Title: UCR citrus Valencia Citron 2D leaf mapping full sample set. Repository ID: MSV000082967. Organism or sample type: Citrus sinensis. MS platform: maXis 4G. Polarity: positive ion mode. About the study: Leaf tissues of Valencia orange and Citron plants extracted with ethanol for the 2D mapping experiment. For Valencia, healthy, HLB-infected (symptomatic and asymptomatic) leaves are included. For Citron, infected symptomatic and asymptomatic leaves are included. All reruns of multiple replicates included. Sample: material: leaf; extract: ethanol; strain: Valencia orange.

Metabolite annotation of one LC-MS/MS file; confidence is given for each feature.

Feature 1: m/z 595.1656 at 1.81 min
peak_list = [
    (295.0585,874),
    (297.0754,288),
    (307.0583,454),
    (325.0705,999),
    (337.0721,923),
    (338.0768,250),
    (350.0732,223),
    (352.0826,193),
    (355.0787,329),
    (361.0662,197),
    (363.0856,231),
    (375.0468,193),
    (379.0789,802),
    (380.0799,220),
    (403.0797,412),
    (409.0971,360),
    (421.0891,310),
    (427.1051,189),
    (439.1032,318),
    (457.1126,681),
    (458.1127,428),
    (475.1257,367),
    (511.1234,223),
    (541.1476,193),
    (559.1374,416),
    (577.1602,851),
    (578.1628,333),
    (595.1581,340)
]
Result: Tentative: Vicenin 2 (C27H30O15, [M+H]+), O=c1cc(-c2ccc(O)cc2)oc2c(C3OC(CO)C(O)C(O)C3O)c(O)c(C3OC(CO)C(O)C(O)C3O)c(O)c12, or a close isomer. Alternative with the same formula: 5,7-dihydroxy-3-(4-hydroxyphenyl)-6,8-bis[3,4,5-trihydroxy-6-(hydroxymethyl)oxan-2-yl]chromen-4-one (O=c1c(-c2ccc(O)cc2)coc2c(C3OC(CO)C(O)C(O)C3O)c(O)c(C3OC(CO)C(O)C(O)C3O)c(O)c12). (Phenylpropanoids and polyketides / Flavonoids)

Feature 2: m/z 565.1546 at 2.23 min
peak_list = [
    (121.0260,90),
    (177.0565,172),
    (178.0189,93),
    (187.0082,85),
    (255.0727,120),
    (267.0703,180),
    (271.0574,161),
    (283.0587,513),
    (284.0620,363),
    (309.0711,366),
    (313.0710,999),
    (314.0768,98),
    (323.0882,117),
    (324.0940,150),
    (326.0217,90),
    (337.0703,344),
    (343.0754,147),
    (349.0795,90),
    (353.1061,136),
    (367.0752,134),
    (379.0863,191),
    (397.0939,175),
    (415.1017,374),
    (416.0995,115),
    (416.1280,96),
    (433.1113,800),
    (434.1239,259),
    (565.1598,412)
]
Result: C26H28O14, [M+H]+: Isovitexin 2''-O-arabinoside or an isomer (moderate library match). c1c(O)c(C2OC(CO)C(O)C(O)C2OC2OCC(O)C(O)C2O)c(O)c2c(=O)cc(-c3ccc(O)cc3)oc12 The isomer O=c1c(-c2ccc(O)cc2)coc2c(C3OC(CO)C(O)C(OC4OCC(O)C(O)C4O)C3O)c(O)cc(O)c12 fits about as well. (Flavonoids)

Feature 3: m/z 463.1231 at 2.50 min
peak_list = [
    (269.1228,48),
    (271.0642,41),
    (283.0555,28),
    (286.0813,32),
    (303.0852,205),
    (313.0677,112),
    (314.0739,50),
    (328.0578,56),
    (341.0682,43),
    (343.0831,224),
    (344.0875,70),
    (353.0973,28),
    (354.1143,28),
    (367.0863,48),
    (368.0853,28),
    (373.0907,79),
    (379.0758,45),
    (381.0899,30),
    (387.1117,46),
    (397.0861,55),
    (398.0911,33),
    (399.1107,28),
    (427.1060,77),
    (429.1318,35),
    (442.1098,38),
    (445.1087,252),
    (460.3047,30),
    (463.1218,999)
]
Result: Composition C22H23O11+; not identified further. May be an in-source fragment. Estimated probability 0.99.

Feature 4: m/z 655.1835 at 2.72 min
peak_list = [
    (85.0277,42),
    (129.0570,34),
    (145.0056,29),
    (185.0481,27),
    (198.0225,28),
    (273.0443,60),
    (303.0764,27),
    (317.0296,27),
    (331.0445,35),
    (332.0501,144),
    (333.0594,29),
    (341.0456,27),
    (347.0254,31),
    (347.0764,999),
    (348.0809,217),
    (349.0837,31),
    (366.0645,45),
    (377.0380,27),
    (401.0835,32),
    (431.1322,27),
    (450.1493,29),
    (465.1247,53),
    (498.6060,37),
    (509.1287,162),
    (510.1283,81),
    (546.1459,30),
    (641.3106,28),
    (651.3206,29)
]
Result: Composition C29H35O17+; not identified further. Likely class: Flavonoids. Estimated probability 1.00.

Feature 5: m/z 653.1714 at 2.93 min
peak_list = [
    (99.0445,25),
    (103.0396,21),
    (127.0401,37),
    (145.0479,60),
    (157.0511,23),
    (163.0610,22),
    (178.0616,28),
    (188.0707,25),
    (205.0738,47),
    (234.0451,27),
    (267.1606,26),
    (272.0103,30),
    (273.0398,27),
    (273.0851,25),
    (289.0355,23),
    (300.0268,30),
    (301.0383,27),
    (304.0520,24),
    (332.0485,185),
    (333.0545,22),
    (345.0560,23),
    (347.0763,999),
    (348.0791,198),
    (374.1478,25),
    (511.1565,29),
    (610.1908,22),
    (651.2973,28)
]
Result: Composition C29H33O17+; not identified further. Estimated probability 1.00.

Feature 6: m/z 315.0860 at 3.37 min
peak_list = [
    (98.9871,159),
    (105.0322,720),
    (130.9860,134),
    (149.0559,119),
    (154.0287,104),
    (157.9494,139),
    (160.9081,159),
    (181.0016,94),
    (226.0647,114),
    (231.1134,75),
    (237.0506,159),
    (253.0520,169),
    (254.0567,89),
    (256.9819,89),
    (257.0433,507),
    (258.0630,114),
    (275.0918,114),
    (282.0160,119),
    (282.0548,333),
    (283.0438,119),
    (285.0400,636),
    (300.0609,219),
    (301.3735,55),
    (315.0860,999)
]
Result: Ion C17H15O6+, likely [M+H]+ of C17H14O6; structure open. Estimated probability 0.91.
Chance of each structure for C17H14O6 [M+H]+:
Flavone + 2O + 2MeO, COc1c(-c2ccccc2)oc2c(OC)c(O)cc(O)c2c1=O, p=0.20
5,6-dihydroxy-7,8-dimethoxyflavone, COc1c(O)c(O)c2c(=O)cc(-c3ccccc3)oc2c1OC, p=0.06
5,8-Dihydroxy-6,7-dimethoxyflavone, COc1c(OC)c(O)c2c(=O)cc(-c3ccccc3)oc2c1O, p=0.03
5,7-Dihydroxy-3,6-dimethoxyflavone, COc1c(O)cc2oc(-c3ccccc3)c(OC)c(=O)c2c1O, p=0.03
none of these, p=0.68

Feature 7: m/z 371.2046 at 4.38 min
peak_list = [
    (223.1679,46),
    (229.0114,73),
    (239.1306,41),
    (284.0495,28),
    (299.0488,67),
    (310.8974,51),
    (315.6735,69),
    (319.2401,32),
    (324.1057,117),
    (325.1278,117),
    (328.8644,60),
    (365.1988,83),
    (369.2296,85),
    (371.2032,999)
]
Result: Unassigned.

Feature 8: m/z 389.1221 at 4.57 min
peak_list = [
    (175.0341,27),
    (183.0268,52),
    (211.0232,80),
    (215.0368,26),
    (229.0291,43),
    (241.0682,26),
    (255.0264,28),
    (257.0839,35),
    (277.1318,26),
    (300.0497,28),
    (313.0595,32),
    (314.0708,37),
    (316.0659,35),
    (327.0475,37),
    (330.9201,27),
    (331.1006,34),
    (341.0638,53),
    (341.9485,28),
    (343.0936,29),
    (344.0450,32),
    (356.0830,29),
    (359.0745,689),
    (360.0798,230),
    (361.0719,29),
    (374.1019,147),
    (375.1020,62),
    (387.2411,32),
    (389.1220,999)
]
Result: Ion C20H21O8+, likely [M+H]+ of C20H20O8; structure open. Likely class: Flavonoids. Estimated probability 0.94.

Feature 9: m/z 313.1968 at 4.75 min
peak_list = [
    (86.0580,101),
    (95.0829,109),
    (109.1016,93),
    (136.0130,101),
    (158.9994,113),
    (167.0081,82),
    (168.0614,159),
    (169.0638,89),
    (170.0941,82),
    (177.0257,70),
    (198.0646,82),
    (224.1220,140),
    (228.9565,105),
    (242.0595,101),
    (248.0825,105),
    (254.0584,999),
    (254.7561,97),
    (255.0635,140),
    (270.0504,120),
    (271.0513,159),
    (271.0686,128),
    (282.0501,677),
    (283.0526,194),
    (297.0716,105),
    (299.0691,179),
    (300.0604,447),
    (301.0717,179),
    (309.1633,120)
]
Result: No confident match or formula.

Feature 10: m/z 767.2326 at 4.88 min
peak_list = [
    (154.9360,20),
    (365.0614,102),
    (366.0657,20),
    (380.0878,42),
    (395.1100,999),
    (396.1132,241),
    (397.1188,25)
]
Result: Composition C40H40NaO14+; not identified further. Likely class: Flavonoids. Estimated probability 1.00.

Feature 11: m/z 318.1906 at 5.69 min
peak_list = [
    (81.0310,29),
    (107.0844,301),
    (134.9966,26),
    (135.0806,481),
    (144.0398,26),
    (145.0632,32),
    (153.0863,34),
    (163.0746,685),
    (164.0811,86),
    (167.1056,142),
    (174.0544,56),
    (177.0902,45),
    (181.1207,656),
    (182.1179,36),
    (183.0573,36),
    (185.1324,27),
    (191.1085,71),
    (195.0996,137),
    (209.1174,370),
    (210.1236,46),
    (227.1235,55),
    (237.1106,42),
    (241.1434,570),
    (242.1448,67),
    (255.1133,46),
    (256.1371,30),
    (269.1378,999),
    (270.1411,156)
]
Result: Ion C15H28NO6+, likely [M+NH4]+ of C15H24O6; structure open. Estimated probability 0.95.

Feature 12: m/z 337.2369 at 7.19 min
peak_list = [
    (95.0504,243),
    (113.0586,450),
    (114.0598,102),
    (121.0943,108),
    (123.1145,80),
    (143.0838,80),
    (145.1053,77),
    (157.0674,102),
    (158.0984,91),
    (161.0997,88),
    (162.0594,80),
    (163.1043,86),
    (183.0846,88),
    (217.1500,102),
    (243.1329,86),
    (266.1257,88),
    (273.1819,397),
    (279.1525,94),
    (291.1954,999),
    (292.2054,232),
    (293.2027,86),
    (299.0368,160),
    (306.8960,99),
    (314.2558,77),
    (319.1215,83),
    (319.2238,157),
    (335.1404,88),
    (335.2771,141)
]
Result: Composition C20H33O4+; not identified further. Estimated probability 0.99.
